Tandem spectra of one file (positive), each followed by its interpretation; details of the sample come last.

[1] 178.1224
strong (>30%): 119.049 [C8H7O+] 178.123 [C11H16NO+ precursor]
medium (5-30%): 58.066 [C3H8N+] 91.054 [C7H7+] 147.044 160.076
weak (<5%): 56.965 59.073 119.085 120.053 132.081 133.101 134.096
ID: Composition C11H16NO+; not identified further. Eluted at 96 s.
Possible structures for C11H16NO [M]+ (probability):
  (2-formylphenyl)methyl-trimethylazanium, C[N+](C)(C)Cc1ccccc1C=O: 0.16
  trimethyl(phenacyl)azanium, C[N+](C)(C)CC(=O)c1ccccc1: 0.09
  (3-formylphenyl)methyl-trimethylazanium, C[N+](C)(C)Cc1cccc(C=O)c1: 0.06
  not listed: 0.69

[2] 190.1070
strong (>30%): 59.050 [C3H7O+] 60.045 97.101 [C7H13+] 125.096 137.060 [C8H9O2+] 155.070 [C8H11O3+] 167.977 173.081 [C8H13O4+]
medium (5-30%): 55.055 [C4H7+] 81.070 [C6H9+] 83.086 [C6H11+] 95.085 [C7H11+] 109.065 [C7H9O+] 127.075 [C7H11O2+] 139.982 154.123 155.107 162.055
ID: Composition C8H16NO4+; not identified further. Eluted at 90 s.

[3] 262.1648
strong (>30%): 70.065 95.049 [C6H7O+] 109.065 [C7H9O+] 127.075 [C7H11O2+] 149.096 [C10H13O+] 151.076 [C9H11O2+] 153.091 [C9H13O2+] 191.107 [C12H15O2+] 209.117 [C12H17O3+] 215.060 227.127 [C12H19O4+]
medium (5-30%): 81.070 [C6H9+] 95.085 [C7H11+] 123.080 175.028 181.086 [C10H13O3+] 227.092 233.070
ID: Composition C12H24NO5+; not identified further. Eluted at 78 s.

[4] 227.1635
strong (>30%): 109.101 [C8H13+] 123.080 125.096 151.112 [C10H15O+]
medium (5-30%): 69.034 [C4H5O+] 71.049 [C4H7O+] 85.065 [C5H9O+] 93.070 [C7H9+] 99.044 [C5H7O2+] 107.085 [C8H11+] 109.065 [C7H9O+] 121.101 125.060 [C7H9O2+] 133.101 149.096 [C10H13O+] 167.070 191.143 [C13H19O+] 209.153 [C13H21O2+]
ID: Level 4: C13H23O3+. Eluted at 95 s.

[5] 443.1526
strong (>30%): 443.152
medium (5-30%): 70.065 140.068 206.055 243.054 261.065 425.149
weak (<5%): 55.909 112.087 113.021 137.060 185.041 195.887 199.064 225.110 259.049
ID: No confident match or formula. Eluted at 94 s.

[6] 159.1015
strong (>30%): 81.070 [C6H9+] 95.086 [C7H11+] 97.065 [C6H9O+] 123.080 141.091 [C8H13O2+]
medium (5-30%): 55.935 72.937 85.028 [C4H5O2+] 90.948 99.080 [C6H11O+] 113.964 125.002 128.951 131.974 146.961
weak (<5%): 79.054 [C6H7+] 135.945 153.956
ID: C8H15O3+; most likely C8H14O3 as [M+H]+. No structure assigned. Eluted at 84 s.

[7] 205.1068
strong (>30%): 123.080 151.075 [C9H11O2+] 169.086 [C9H13O3+]
medium (5-30%): 70.065 79.055 [C6H7+] 81.070 [C6H9+] 95.086 [C7H11+] 105.070 [C8H9+] 137.060 [C8H9O2+] 141.091 [C8H13O2+] 187.097 [C9H15O4+]
weak (<5%): 56.965 117.070 124.084 127.075 133.065 145.065 145.101
ID: C9H17O5+; most likely C9H16O5 as [M+H]+. No structure assigned. Eluted at 88 s.

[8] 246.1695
strong (>30%): 81.070 [C6H9+] 95.049 [C6H7O+] 97.101 [C7H13+] 99.044 [C5H7O2+] 109.065 [C7H9O+] 125.060 [C7H9O2+] 125.096 137.060 151.075 [C9H11O2+] 165.091 [C10H13O2+] 183.102 [C10H15O3+] 187.096 [C9H15O4+] 189.112 [C9H17O4+] 193.086 211.097 229.038 229.107 246.168 [C12H24NO4+ precursor]
ID: Composition C12H24NO4+; not identified further. Eluted at 77 s.

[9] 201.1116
strong (>30%): 99.044 [C5H7O2+] 165.091 [C10H13O2+] 183.102 [C10H15O3+]
medium (5-30%): 71.049 [C4H7O+] 81.070 [C6H9+] 93.070 [C7H9+] 95.086 [C7H11+] 97.065 [C6H9O+] 109.101 [C8H13+] 119.086 [C9H11+] 123.080 125.060 [C7H9O2+] 127.075 [C7H11O2+] 137.096 [C9H13O+] 141.091 [C8H13O2+] 147.080 [C10H11O+] 155.107 [C9H15O2+] 201.110
ID: C10H17O4+; most likely C10H16O4 as [M+H]+. No structure assigned. Eluted at 88 s.
Possible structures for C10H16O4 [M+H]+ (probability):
  6,9-dioxo-decanoic acid, CC(=O)CCC(=O)CCCCC(=O)O: 0.31
  not listed: 0.69

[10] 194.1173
strong (>30%): 135.044 [C8H7O2+] 194.117 [C11H16NO2+ precursor]
medium (5-30%): 56.965 58.066 81.070 [C6H9+] 89.060 105.070 [C8H9+] 107.049 [C7H7O+] 107.085 [C8H11+] 121.101 131.086 [C10H11+] 133.065 [C9H9O+] 133.101 135.080 [C9H11O+] 149.096 [C10H13O+] 166.122 [C10H16NO+] 176.070 177.091 [C11H13O2+]
ID: Composition C11H16NO2+; not identified further. Eluted at 84 s.

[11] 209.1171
strong (>30%): 55.018 [C3H3O+] 59.050 [C3H7O+] 84.960 89.060 93.070 [C7H9+] 95.049 [C6H7O+] 103.075 [C5H11O2+] 107.086 [C8H11+] 109.065 [C7H9O+] 123.080 131.085 [C10H11+] 149.060 [C9H9O2+] 149.096 [C10H13O+] 151.076 [C9H11O2+] 155.107 [C9H15O2+] 177.055 190.122 191.106 [C12H15O2+]
ID: Composition C12H17O3+; not identified further. Eluted at 80 s.

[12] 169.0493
strong (>30%): 95.086 109.028 [C6H5O2+] 109.065 123.080 141.054 [C7H9O3+] 169.049 [C8H9O4+ precursor]
medium (5-30%): 79.054 [C6H7+] 81.034 [C5H5O+] 81.070 [C6H9+] 105.070 111.044 [C6H7O2+] 125.060 [C7H9O2+] 126.031 [C6H6O3+•] 151.075 154.026
weak (<5%): 97.065 [C6H9O+] 107.085 142.058
ID: C8H9O4+; most likely C8H8O4 as [M+H]+. No structure assigned. Eluted at 91 s.
Possible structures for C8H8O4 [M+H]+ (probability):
  2,6-Dimethoxyquinone, COC1=CC(=O)C=C(OC)C1=O: 0.18
  2,5-Dimethoxy-1,4-benzoquinone, COC1=CC(=O)C(OC)=CC1=O: 0.14
  4,5-dimethoxycyclohexa-3,5-diene-1,2-dione, COC1=CC(=O)C(=O)C=C1OC: 0.05
  3,5-dimethoxycyclohexa-3,5-diene-1,2-dione, COC1=CC(=O)C(=O)C(OC)=C1: 0.04
  not listed: 0.59

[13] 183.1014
strong (>30%): 93.070 [C7H9+] 95.086 [C7H11+] 97.065 [C6H9O+] 99.044 [C5H7O2+] 123.080 125.060 [C7H9O2+] 137.096 [C9H13O+] 155.107 [C9H15O2+] 165.091 [C10H13O2+] 183.101 [C10H15O3+ precursor]
medium (5-30%): 71.049 [C4H7O+] 81.070 [C6H9+] 109.101 [C8H13+] 113.964 119.085 [C9H11+] 127.075 [C7H11O2+] 133.028 147.080 [C10H11O+]
ID: Composition C10H15O3+; not identified further. Eluted at 85 s.

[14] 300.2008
strong (>30%): 89.060 [C4H9O2+ (piece *CCOCCO)] 133.086 283.175 [C12H27O7+]
medium (5-30%): 70.065 177.112
weak (<5%): 57.070 81.070 107.070 112.087 195.123 239.149 251.125 281.133 284.178
ID: [M+NH4]+ of C12H26O7: Hexaethylene glycol, OCCOCCOCCOCCOCCOCCO. Likely class: Organooxygen compounds. Eluted at 94 s.
Possible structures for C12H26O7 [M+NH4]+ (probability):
  Hexaethylene glycol, OCCOCCOCCOCCOCCOCCO: 0.92
  not listed: 0.08

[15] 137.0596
strong (>30%): 81.070 [C6H9+] 109.065 [C7H9O+] 137.060 [C8H9O2+ precursor]
medium (5-30%): 56.965 67.055 [C5H7+] 79.054 [C6H7+] 91.054 [C7H7+] 93.070 [C7H9+] 95.049 [C6H7O+] 95.086 119.049 [C8H7O+] 120.044
weak (<5%): 55.018 109.101 110.068 114.971 116.031 122.036
ID: Composition C8H9O2+; not identified further. Eluted at 83 s.

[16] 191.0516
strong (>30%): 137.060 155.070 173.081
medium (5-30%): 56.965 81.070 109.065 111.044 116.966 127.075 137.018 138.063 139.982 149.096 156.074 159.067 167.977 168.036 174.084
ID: No annotation. Eluted at 81 s.

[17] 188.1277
strong (>30%): 74.024 [C2H4NO2+] 99.080 [C6H11O+] 115.112 [C7H15O+] 142.123 [C8H16NO+]
medium (5-30%): 55.055 [C4H7+] 71.086 [C5H11+] 81.070 [C6H9+] 95.086 [C7H11+] 97.101 [C7H13+] 123.080 124.084 125.096 127.039 128.107 [C7H14NO+] 129.091 [C7H13O2+] 151.075 155.034
weak (<5%): 188.128 [C9H18NO3+ precursor]
ID: C9H18NO3+; most likely C9H17NO3 as [M+H]+. No structure assigned. Likely class: Carboxylic acids and derivatives. Eluted at 96 s.
Possible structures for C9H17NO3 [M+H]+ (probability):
  2-amino-4-oxononanoic acid, CCCCCC(=O)CC(N)C(=O)O: 0.40
  not listed: 0.60

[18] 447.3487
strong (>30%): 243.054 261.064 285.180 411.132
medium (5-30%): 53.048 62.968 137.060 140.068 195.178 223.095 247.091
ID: Not annotated. Eluted at 92 s.

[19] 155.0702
strong (>30%): 67.055 [C5H7+] 72.937 81.070 [C6H9+] 95.049 [C6H7O+] 95.085 97.065 [C6H9O+] 99.044 [C5H7O2+] 109.065 [C7H9O+] 111.044 [C6H7O2+] 113.964 131.974 137.060 [C8H9O2+] 155.070 [C8H11O3+ precursor]
medium (5-30%): 71.049 [C4H7O+] 83.049 [C5H7O+] 93.070 [C7H9+] 109.101 127.075 [C7H11O2+]
ID: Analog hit: 2-(hydroxymethyl)benzoic acid | O=C(O)c1ccccc1CO | [M+H]+ | delta +2.0157 | +H2. (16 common, 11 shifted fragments) Likely C8H10O3, observed as [M+H]+. Treat the relationship as a lead only. Possibly an in-source product of scan 16. Eluted at 83 s.

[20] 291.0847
strong (>30%): 123.044 [C7H7O2+] 139.039 [C7H7O3+]
medium (5-30%): 147.044 [C9H7O2+] 161.060 [C10H9O2+] 165.055 [C9H9O3+] 207.066 [C11H11O4+]
weak (<5%): 70.065 95.049 [C6H7O+] 127.039 140.042 151.039 [C8H7O3+] 179.070 [C10H11O3+] 189.055 [C11H9O3+] 195.102 223.094 237.112 255.122 291.086 [C15H15O6+ precursor]
ID: [M+H]+ of epicatechin (C15H14O6); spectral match. Oc1cc(O)c2c(c1)OC(c1ccc(O)c(O)c1)C(O)C2 Ambiguous: 3`,4,4`,5,7-Pentahydroxyflavan (Oc1cc(O)c2c(c1)OC(c1ccc(O)c(O)c1)CC2O) fits too. Compound class: Phenylpropanoids and polyketides > Flavonoids. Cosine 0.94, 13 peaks. Eluted at 90 s.

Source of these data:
Species: Homo sapiens
MS platform: Q Exactive
Run details: material: anal region; extract: ethanol-water (9:1); method: C18 positive ESI, Q Exactive; clinical group: healthy
Dataset: Amerindians UrbanizationGradient
Keywords: feces, urine, skin, urban
Repository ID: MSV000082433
